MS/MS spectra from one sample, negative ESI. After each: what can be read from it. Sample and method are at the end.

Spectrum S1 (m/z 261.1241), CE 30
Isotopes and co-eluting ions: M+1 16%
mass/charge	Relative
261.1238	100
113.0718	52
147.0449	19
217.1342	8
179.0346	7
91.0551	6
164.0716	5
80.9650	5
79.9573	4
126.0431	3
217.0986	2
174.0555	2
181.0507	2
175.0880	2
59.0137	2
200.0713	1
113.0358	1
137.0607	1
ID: Ion formula C14H17N2O3-; adduct and structure open. Class: Carboxylic acids and derivatives. Elutes at 3.3 min.
Peaks: 261.1238 = precursor; 217.1342 = C13H17N2O-; 217.0986 = C12H13N2O2-; 174.0555 = C10H8NO2-; 164.0716 = C9H10NO2-; 147.0449 = C9H7O2-; 113.0718 = C5H9N2O-; 91.0551 = C7H7-

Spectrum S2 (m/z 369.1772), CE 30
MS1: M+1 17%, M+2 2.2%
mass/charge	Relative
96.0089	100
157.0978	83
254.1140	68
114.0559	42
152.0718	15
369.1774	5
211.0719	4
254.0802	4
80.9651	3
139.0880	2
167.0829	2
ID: Ion formula C16H25N4O6-; adduct and structure open. Elutes at 3.3 min.
Peaks: 369.1774 = precursor; 254.1140 = C11H16N3O4-; 211.0719 = C9H11N2O4-; 157.0978 = C7H13N2O2-; 152.0718 = C8H10NO2-; 114.0559 = C5H8NO2-; 96.0089 = C4H2NO2-

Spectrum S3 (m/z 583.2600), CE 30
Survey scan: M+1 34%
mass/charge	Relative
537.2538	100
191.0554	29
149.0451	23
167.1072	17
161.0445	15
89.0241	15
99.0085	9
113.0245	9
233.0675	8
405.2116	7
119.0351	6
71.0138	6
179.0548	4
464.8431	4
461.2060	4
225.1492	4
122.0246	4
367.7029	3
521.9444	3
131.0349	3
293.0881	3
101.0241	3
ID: Ion formula C25H43O15-; adduct and structure open. Elutes at 3.3 min.
Peaks: 537.2538 = C24H41O13-; 405.2116 = C19H33O9-; 191.0554 = C7H11O6-; 179.0548 = C6H11O6-; 167.1072 = C10H15O2-; 161.0445 = C6H9O5-; 149.0451 = C5H9O5-; 119.0351 = C4H7O4-; 113.0245 = C5H5O3-; 99.0085 = C4H3O3-; 89.0241 = C3H5O3-; 71.0138 = C3H3O2-

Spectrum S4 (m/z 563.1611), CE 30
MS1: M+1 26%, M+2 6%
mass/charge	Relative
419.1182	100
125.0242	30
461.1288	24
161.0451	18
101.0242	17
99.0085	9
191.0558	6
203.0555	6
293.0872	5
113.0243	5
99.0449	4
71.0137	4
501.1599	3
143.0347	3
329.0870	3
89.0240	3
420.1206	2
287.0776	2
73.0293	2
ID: Ion formula C23H31O16-; adduct and structure open. Elutes at 3.3 min.
Peaks: 461.1288 = C19H25O13-; 419.1182 = C17H23O12-; 293.0872 = C11H17O9-; 203.0555 = C8H11O6-; 191.0558 = C7H11O6-; 161.0451 = C6H9O5-; 125.0242 = C6H5O3-; 113.0243 = C5H5O3-; 101.0242 = C4H5O3-; 99.0449 = C5H7O2-; 99.0085 = C4H3O3-

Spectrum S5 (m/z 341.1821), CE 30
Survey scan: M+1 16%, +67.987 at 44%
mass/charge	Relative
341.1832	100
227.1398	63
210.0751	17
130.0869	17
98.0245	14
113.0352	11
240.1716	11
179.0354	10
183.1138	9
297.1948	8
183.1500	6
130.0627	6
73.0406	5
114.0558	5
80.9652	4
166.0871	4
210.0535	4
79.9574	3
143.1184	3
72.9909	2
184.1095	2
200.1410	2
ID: C15H25N4O5-; most likely C15H26N4O5 as [M-H]-. No structure assigned. Elutes at 3.3 min.
Peaks: 341.1832 = precursor; 240.1716 = C12H22N3O2-; 227.1398 = C11H19N2O3-; 210.0751 = C8H10N4O3-•; 183.1500 = C10H19N2O-; 183.1138 = C9H15N2O2-; 166.0871 = C9H12NO2-; 143.1184 = C7H15N2O-; 130.0869 = C6H12NO2-; 130.0627 = C4H8N3O2-; 114.0558 = C5H8NO2-; 113.0352 = C4H5N2O2-; 98.0245 = C4H4NO2-; 73.0406 = C2H5N2O-

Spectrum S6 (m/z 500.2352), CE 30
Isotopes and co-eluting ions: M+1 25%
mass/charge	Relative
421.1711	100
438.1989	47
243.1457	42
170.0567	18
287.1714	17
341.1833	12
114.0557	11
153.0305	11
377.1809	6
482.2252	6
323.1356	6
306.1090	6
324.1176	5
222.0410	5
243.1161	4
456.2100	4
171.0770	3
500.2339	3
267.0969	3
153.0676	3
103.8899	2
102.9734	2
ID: C21H34N5O9-; most likely C21H35N5O9 as [M-H]-. No structure assigned. Elutes at 3.3 min.
Peaks: 500.2339 = precursor; 482.2252 = C21H32N5O8-; 438.1989 = C19H28N5O7-; 421.1711 = C19H25N4O7-; 377.1809 = C17H29O9-; 323.1356 = C14H19N4O5-; 306.1090 = C14H16N3O5-; 287.1714 = C12H23N4O4-; 243.1457 = C10H19N4O3-; 170.0567 = C6H8N3O3-; 153.0305 = C6H5N2O3-; 114.0557 = C5H8NO2-

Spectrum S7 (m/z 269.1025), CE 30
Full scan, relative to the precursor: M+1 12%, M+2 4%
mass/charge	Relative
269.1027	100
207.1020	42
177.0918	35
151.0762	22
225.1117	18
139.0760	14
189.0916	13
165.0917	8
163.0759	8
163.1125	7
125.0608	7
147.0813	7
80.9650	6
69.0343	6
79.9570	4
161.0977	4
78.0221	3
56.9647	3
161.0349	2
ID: C13H17O6-; most likely C13H18O6 as [M-H]-. No structure assigned. Elutes at 3.3 min.
Peaks: 269.1027 = precursor; 207.1020 = C12H15O3-; 189.0916 = C12H13O2-; 177.0918 = C11H13O2-; 165.0917 = C10H13O2-; 163.1125 = C11H15O-; 163.0759 = C10H11O2-; 161.0977 = C11H13O-; 151.0762 = C9H11O2-; 147.0813 = C10H11O-; 139.0760 = C8H11O2-; 125.0608 = C7H9O2-; 69.0343 = C4H5O-

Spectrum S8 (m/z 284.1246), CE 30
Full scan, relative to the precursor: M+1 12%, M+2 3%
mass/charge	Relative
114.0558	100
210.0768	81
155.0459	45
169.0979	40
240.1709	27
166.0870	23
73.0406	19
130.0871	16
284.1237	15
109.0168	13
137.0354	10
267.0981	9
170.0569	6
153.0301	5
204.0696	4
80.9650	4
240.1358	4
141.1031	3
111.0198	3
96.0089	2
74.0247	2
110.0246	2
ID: C12H18N3O5-; most likely C12H19N3O5 as [M-H]-. No structure assigned. Elutes at 3.3 min.
Peaks: 284.1237 = precursor; 267.0981 = C12H15N2O5-; 210.0768 = C10H12NO4-; 170.0569 = C6H8N3O3-; 169.0979 = C8H13N2O2-; 166.0870 = C9H12NO2-; 155.0459 = C6H7N2O3-; 153.0301 = C6H5N2O3-; 137.0354 = C6H5N2O2-; 130.0871 = C6H12NO2-; 114.0558 = C5H8NO2-; 109.0168 = C5H3NO2-•; 73.0406 = C2H5N2O-

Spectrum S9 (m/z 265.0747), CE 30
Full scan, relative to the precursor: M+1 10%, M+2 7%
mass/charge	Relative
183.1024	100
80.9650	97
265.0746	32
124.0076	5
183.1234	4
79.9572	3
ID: Ion formula C10H17O6S-; adduct and structure open. Elutes at 3.3 min.
Peaks: 265.0746 = precursor; 183.1024 = C10H15O3-; 80.9650 = HO3S-

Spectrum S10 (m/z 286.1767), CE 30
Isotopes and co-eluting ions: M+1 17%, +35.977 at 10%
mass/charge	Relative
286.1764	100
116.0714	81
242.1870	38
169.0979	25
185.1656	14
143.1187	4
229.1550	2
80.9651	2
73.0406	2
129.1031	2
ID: Ion formula C13H24N3O4-; adduct and structure open. Class: Polypeptides. Elutes at 3.3 min.
Peaks: 286.1764 = precursor; 242.1870 = C12H24N3O2-; 185.1656 = C10H21N2O-; 169.0979 = C8H13N2O2-; 143.1187 = C7H15N2O-; 116.0714 = C5H10NO2-

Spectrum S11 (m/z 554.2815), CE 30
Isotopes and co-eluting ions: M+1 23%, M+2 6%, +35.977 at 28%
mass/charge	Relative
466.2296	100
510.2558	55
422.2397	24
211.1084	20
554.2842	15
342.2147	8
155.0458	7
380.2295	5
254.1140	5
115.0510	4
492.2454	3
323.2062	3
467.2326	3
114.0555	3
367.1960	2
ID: C25H40N5O9-; most likely C25H41N5O9 as [M-H]-. No structure assigned. Elutes at 3.3 min.
Ranked candidates for C25H41N5O9 [M-H]-: CC(=O)NC(C(=O)NC(C(=O)NC(C(=O)N1CCCC1C(=O)N1CCCC1C(=O)O)C(C)C)C(C)O)C(C)O (in silico) 0.20; not listed 0.80
Peaks: 554.2842 = precursor; 510.2558 = C23H36N5O8-; 466.2296 = C21H32N5O7-; 422.2397 = C20H32N5O5-; 380.2295 = C18H30N5O4-; 342.2147 = C15H28N5O4-; 254.1140 = C11H16N3O4-; 211.1084 = C10H15N2O3-; 155.0458 = C6H7N2O3-; 115.0510 = C4H7N2O2-

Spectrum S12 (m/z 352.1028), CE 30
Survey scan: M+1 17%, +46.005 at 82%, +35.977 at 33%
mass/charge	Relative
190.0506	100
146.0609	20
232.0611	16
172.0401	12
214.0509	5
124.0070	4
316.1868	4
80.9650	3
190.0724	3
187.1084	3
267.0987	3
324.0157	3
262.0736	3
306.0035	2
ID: C16H18NO8-; most likely C16H19NO8 as [M-H]-. No structure assigned. Elutes at 3.3 min.
Peaks: 232.0611 = C12H10NO4-; 214.0509 = C12H8NO3-; 190.0506 = C10H8NO3-; 172.0401 = C10H6NO2-; 146.0609 = C9H8NO-

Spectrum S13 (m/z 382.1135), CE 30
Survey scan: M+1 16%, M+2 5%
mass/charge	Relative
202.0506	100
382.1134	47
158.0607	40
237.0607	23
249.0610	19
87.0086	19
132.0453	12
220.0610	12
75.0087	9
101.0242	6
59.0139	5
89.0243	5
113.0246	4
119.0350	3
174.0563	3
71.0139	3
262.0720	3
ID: C17H20NO9-; most likely C17H21NO9 as [M-H]-. No structure assigned. Elutes at 3.3 min.
Ranked candidates for C17H21NO9 [M-H]-: O=C(O)C(Cc1c[nH]c2ccc(O)cc12)OC1OC(CO)C(O)C(O)C1O (in silico) 0.09; O=C(O)C(CC1C(=O)Nc2ccccc21)OC1OC(CO)C(O)C(O)C1O (in silico) 0.03; not listed 0.88
Peaks: 382.1134 = precursor; 249.0610 = C9H13O8-; 237.0607 = C8H13O8-; 220.0610 = C11H10NO4-; 202.0506 = C11H8NO3-; 158.0607 = C10H8NO-; 132.0453 = C8H6NO-; 101.0242 = C4H5O3-; 89.0243 = C3H5O3-; 87.0086 = C3H3O3-; 75.0087 = C2H3O3-; 59.0139 = C2H3O2-

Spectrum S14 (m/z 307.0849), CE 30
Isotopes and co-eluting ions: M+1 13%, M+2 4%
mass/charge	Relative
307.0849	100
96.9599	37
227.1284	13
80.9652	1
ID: C12H19O7S-; most likely C12H20O7S as [M-H]-. No structure assigned. Elutes at 3.3 min.
Peaks: 307.0849 = precursor; 227.1284 = C12H19O4-; 96.9599 = HO4S-

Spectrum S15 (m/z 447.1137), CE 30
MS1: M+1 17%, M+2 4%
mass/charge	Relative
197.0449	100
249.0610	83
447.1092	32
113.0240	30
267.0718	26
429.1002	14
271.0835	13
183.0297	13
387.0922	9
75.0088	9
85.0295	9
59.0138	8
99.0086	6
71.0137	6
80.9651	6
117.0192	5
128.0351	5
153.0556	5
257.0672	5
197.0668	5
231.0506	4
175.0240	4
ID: Ion formula C18H23O13-; adduct and structure open. Elutes at 3.3 min.
Peaks: 447.1092 = precursor; 387.0922 = C16H19O11-; 267.0718 = C9H15O9-; 249.0610 = C9H13O8-; 231.0506 = C9H11O7-; 197.0668 = C6H13O7-; 197.0449 = C9H9O5-; 183.0297 = C8H7O5-; 175.0240 = C6H7O6-; 153.0556 = C8H9O3-; 117.0192 = C4H5O4-; 113.0240 = C5H5O3-; 99.0086 = C4H3O3-; 85.0295 = C4H5O2-; 75.0088 = C2H3O3-; 71.0137 = C3H3O2-; 59.0138 = C2H3O2-

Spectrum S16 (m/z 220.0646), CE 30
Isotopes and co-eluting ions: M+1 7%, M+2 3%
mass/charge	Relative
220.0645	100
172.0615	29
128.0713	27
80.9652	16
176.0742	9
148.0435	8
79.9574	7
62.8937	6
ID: C8H14NO4S-; most likely C8H15NO4S as [M-H]-. No structure assigned. Elutes at 3.3 min.
Ranked candidates for C8H15NO4S [M-H]-: N-lactoyl-Methionine, CSCCC(NC(=O)C(C)O)C(=O)O 0.13; 2-(1-carboxyethylamino)-4-methylsulfanylbutanoic acid, CSCCC(NC(C)C(=O)O)C(=O)O 0.10; not listed 0.77
Peaks: 220.0645 = precursor; 176.0742 = C7H14NO2S-; 172.0615 = C7H10NO4-; 148.0435 = C5H10NO2S-; 128.0713 = C6H10NO2-; 80.9652 = HO3S-

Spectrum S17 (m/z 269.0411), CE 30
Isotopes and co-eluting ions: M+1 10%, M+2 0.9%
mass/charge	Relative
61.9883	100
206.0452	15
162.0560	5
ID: Ion formula C10H9N2O7-; adduct and structure open. Elutes at 3.3 min.
Peaks: 162.0560 = C9H8NO2-

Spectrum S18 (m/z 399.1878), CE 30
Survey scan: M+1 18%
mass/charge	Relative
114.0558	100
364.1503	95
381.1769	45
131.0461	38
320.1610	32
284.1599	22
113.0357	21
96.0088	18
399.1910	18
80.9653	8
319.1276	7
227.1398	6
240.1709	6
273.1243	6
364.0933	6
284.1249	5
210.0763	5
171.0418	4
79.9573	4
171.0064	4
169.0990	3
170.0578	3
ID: C17H27N4O7-; most likely C17H28N4O7 as [M-H]-. No structure assigned. Class: Polypeptides. Elutes at 3.3 min.
Ranked candidates for C17H28N4O7 [M-H]-: CCC(C)C(NC(=O)CNC(=O)C(N)CC(=O)O)C(=O)N1CCCC1C(=O)O (in silico) 0.09; CC(C)CC(NC(=O)CNC(=O)C(N)CC(=O)O)C(=O)N1CCCC1C(=O)O (in silico) 0.07; not listed 0.84
Peaks: 399.1910 = precursor; 381.1769 = C17H25N4O6-; 364.1503 = C17H22N3O6-; 320.1610 = C16H22N3O4-; 284.1249 = C12H18N3O5-; 273.1243 = C15H17N2O3-; 240.1709 = C12H22N3O2-; 227.1398 = C11H19N2O3-; 210.0763 = C10H12NO4-; 171.0418 = C6H7N2O4-; 131.0461 = C4H7N2O3-; 114.0558 = C5H8NO2-; 113.0357 = C4H5N2O2-; 96.0088 = C4H2NO2-

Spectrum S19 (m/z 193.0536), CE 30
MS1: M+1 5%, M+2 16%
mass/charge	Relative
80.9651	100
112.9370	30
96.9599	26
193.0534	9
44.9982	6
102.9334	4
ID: C7H13O4S-; most likely C7H14O4S as [M-H]-. No structure assigned. Elutes at 3.4 min.
Ranked candidates for C7H14O4S [M-H]-: 3-oxoheptane-1-sulfonic acid, CCCCC(=O)CCS(=O)(=O)O 0.39; CC(C)CC(=O)CCS(=O)(=O)O (in silico) 0.04; 1-oxoheptane-1-sulfonic acid, CCCCCCC(=O)S(=O)(=O)O 0.03; not listed 0.54
Peaks: 193.0534 = precursor; 96.9599 = HO4S-; 80.9651 = HO3S-; 44.9982 = CHO2-

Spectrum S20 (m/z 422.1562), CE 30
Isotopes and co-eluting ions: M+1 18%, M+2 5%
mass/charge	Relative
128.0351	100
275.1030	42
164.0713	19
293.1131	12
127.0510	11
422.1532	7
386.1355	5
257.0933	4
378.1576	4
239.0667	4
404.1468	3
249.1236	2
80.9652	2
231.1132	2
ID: C19H24N3O8-; most likely C19H25N3O8 as [M-H]-. No structure assigned. Elutes at 3.4 min.
Ranked candidates for C19H25N3O8 [M-H]-: Glu-Glu-Phe, NC(CCC(=O)O)C(=O)NC(CCC(=O)O)C(=O)NC(Cc1ccccc1)C(=O)O 0.23; NC(CCC(=O)NC(CCC(=O)O)C(=O)NC(Cc1ccccc1)C(=O)O)C(=O)O (in silico) 0.06; not listed 0.71
Peaks: 422.1532 = precursor; 386.1355 = C19H20N3O6-; 293.1131 = C14H17N2O5-; 275.1030 = C14H15N2O4-; 257.0933 = C14H13N2O3-; 164.0713 = C9H10NO2-; 128.0351 = C5H6NO3-; 127.0510 = C5H7N2O2-

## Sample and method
Organism or sample type: Mus musculus
Instrument: Thermo Orbitrap Exploris 120
Sample: time: 8 weeks; treatment: sodium fluoride (gavage); strain: C57BL/6J; dose: 24 mg/kg; extract: 80% methanol-water; material: ileal contents
Study: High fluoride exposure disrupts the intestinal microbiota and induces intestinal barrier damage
